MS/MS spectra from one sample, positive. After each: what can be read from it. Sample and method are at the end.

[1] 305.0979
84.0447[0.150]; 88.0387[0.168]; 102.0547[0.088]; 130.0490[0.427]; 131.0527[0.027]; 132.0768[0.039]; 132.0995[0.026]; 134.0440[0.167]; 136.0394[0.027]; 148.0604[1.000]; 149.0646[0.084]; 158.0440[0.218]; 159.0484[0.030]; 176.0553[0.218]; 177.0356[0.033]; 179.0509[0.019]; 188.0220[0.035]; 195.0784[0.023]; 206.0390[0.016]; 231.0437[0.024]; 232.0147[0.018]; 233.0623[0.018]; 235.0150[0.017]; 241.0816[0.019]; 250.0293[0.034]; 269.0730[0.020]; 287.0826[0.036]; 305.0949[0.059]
Level 3: C11H16N2O8 | [M+H]+ | spaglumic acid or isomer | OC(C)=NC(CC(=O)O)C(O)=NC(CCC(=O)O)C(=O)O. Belongs to Organic acids and derivatives / Carboxylic acids and derivatives. tR 25 s.

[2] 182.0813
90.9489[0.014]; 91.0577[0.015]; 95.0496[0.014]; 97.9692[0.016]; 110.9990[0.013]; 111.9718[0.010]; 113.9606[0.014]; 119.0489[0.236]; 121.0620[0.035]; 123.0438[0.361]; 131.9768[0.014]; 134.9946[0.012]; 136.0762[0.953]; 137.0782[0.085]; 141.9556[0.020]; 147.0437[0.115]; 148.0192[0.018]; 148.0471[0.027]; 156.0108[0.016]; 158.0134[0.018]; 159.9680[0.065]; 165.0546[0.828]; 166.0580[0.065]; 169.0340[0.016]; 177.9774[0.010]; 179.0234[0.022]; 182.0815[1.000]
C9H11NO3, seen as [M+H]+. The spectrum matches Tyrosine, NC(Cc1ccc(O)cc1)C(=O)O (MSI level 2). Compound class: Organic acids and derivatives > Carboxylic acids and derivatives. tR 27 s.

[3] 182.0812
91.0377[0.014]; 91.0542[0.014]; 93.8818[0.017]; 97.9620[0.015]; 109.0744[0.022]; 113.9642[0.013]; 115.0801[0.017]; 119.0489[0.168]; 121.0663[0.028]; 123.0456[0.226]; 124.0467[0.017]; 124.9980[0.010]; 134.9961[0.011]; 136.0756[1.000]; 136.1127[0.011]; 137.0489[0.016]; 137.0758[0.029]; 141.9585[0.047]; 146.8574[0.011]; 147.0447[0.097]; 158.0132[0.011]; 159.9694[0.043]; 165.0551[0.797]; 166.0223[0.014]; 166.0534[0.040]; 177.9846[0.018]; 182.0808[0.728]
C9H11NO3, seen as [M+H]+. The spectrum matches Tyrosine, NC(Cc1ccc(O)cc1)C(=O)O (MSI level 2). (Organic acids and derivatives / Carboxylic acids and derivatives). tR 28 s.

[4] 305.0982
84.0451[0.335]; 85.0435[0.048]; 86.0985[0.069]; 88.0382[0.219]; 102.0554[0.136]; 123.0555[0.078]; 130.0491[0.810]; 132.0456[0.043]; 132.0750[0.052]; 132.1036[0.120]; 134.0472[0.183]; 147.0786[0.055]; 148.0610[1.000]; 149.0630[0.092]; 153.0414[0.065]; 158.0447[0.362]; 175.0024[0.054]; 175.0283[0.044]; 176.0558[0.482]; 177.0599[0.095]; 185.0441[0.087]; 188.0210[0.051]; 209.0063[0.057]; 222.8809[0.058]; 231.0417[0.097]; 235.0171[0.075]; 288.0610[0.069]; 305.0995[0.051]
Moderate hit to spaglumic acid, CC(O)=NC(CC(=O)O)C(O)=NC(CCC(=O)O)C(=O)O; C11H16N2O8 as [M+H]+. The formula is firmer than the structure. Belongs to Organic acids and derivatives > Carboxylic acids and derivatives. tR 28 s.

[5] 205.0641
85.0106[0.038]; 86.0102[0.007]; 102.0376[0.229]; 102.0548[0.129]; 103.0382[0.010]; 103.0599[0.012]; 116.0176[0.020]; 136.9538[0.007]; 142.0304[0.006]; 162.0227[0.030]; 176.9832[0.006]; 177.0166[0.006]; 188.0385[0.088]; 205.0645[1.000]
Likely formula C7H12N2O3S ([M+H]+, ion C7H13N2O3S+). Class: Carboxylic acids and derivatives. Confidence 0.74. tR 34 s.
Possible structures for C7H12N2O3S [M+H]+ (probability): 2-[(2-methyl-1,3-thiazolidine-4-carbonyl)amino]acetic acid, CC1NC(C(=O)NCC(=O)O)CS1 0.24; C=CSCC(N)C(=O)NCC(=O)O (in silico) 0.04; other 0.72

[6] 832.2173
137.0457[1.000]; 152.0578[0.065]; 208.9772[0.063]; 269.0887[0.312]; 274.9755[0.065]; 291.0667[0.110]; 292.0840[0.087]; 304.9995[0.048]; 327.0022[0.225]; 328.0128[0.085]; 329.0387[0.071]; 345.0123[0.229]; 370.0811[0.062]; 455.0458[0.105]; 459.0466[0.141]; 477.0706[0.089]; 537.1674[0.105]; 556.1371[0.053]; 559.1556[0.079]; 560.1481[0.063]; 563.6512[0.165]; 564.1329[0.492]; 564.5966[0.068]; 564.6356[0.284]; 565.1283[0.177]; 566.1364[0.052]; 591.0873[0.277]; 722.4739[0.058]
No annotation. tR 61 s.

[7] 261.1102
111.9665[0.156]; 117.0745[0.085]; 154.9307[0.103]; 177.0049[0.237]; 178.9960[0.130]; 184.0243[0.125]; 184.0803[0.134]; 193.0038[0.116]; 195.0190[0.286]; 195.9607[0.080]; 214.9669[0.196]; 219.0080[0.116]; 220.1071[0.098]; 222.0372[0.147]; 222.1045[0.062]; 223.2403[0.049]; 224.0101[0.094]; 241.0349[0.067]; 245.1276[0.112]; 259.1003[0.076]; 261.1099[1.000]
Unassigned. tR 134 s.

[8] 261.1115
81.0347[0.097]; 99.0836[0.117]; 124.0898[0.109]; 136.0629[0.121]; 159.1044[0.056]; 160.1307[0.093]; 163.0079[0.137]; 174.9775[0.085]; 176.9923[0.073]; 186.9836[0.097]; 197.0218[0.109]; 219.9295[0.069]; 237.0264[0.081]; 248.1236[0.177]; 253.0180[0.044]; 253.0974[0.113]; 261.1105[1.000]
Not annotated. tR 136 s.

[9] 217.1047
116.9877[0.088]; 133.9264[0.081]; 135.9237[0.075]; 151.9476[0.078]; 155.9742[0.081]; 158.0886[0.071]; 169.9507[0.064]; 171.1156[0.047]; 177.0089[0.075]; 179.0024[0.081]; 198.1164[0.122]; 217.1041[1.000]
Unknown. tR 192 s.

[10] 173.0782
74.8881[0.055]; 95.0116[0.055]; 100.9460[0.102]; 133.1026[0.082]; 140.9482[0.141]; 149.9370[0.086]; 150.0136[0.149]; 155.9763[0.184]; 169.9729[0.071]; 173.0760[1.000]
Not annotated. tR 206 s.

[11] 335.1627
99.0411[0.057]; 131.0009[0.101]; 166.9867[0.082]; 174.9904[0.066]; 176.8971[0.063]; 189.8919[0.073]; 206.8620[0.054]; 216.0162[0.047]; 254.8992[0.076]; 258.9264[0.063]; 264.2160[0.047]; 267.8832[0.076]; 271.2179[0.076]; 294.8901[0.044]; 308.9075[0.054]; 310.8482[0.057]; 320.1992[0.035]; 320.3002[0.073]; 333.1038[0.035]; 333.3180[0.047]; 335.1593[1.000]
No confident match or formula. tR 227 s.

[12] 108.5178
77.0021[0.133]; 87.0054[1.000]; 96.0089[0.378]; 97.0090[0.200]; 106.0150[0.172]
No confident match or formula. tR 229 s.

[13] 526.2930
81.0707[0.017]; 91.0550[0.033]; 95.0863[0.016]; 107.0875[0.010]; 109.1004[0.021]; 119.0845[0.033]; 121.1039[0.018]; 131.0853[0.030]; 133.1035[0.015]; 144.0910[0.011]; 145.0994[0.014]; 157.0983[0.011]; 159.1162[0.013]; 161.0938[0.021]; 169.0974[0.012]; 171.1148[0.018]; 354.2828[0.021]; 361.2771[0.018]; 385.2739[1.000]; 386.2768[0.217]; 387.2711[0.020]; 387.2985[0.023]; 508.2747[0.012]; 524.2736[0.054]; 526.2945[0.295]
Level 3: LPE 22:6 | C27H44NO7P | [M+H]+. tR 237 s.

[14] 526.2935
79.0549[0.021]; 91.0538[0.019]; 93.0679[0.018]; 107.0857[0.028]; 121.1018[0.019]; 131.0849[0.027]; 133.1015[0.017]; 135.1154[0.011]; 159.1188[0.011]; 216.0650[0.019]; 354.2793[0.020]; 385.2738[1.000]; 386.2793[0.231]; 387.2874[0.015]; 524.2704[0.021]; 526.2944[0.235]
Lipid: LPE 22:6 (C27H44NO7P, [M+H]+). tR 238 s.

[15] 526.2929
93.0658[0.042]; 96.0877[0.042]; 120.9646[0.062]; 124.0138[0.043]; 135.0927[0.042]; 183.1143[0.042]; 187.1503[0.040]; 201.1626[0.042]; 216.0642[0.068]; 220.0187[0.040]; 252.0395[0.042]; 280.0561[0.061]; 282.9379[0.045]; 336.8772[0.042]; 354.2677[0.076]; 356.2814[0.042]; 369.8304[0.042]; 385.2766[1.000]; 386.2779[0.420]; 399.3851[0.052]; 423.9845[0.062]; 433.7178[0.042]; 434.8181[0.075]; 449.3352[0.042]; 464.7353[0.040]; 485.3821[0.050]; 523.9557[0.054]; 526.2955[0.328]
lysophosphatidylethanolamine; LPE 22:6; C27H44NO7P; [M+H]+. tR 239 s.

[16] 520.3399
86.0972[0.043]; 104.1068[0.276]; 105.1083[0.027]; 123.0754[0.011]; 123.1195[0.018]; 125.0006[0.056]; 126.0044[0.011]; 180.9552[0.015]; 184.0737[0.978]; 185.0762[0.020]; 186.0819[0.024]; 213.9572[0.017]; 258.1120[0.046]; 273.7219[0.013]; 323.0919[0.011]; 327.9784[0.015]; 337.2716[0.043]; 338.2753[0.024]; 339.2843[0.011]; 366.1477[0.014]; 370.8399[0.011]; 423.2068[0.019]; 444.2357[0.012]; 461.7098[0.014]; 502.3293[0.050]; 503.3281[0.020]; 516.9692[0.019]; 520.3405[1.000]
LPC 18:2, C26H50NO7P, [M+H]+; lysophosphatidylcholine by its class-specific fragments. tR 246 s.

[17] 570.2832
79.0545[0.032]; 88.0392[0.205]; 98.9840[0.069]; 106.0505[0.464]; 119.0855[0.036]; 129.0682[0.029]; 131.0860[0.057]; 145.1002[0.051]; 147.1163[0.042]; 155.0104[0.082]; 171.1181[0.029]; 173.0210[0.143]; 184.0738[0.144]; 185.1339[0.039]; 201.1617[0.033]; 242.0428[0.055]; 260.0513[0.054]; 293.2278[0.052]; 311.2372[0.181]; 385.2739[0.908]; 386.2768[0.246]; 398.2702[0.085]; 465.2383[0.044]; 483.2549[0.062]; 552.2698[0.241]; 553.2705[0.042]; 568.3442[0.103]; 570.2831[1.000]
C28H44NO9P, [M+H]+: LPS 22:6 or an isomer (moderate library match). Belongs to lysophosphatidylserine. tR 251 s.

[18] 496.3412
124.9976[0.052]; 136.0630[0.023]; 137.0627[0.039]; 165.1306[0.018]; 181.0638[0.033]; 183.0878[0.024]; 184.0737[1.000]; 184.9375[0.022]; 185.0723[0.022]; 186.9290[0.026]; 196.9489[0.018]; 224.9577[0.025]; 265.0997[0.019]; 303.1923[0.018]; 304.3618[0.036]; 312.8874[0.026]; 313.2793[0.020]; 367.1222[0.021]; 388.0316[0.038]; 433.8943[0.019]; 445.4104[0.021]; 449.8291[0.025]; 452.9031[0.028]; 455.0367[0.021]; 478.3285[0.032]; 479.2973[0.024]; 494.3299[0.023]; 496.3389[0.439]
Ion formula C24H51NO7P+; adduct and structure open. Class: Glycerophospholipids. Confidence 0.99. tR 254 s.

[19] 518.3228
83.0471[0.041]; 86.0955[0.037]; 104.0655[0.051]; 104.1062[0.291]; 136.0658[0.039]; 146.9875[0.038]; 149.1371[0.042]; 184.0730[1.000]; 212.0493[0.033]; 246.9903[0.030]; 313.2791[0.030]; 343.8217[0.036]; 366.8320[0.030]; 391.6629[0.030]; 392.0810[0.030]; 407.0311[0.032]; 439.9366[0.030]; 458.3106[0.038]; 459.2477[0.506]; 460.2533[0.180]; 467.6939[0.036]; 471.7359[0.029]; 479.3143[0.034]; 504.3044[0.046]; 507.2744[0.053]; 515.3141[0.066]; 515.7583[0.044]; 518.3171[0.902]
Ion formula C24H50NNaO7P+; adduct and structure open. Class: Glycerophospholipids. Confidence 0.97. tR 263 s.

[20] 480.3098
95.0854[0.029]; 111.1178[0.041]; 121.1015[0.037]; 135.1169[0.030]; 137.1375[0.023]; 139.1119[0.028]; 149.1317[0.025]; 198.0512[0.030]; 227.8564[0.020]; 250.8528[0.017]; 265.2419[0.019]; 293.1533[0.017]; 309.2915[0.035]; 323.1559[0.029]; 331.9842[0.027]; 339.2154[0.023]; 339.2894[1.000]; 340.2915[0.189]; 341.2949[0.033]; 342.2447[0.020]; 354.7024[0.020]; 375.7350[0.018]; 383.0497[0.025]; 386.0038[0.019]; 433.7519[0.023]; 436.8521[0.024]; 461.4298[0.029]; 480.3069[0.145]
Level 3: LPE 18:1 | C23H46NO7P | [M+H]+. tR 263 s.

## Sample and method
Organism: Mus musculus
Mass spectrometer: Bruker impact HD (Q-TOF)
Study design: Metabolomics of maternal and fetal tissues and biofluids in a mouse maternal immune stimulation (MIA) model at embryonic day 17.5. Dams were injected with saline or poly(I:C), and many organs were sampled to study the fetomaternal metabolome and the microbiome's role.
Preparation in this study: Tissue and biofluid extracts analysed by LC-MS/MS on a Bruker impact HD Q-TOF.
Time: embryonic day 17.5
Study: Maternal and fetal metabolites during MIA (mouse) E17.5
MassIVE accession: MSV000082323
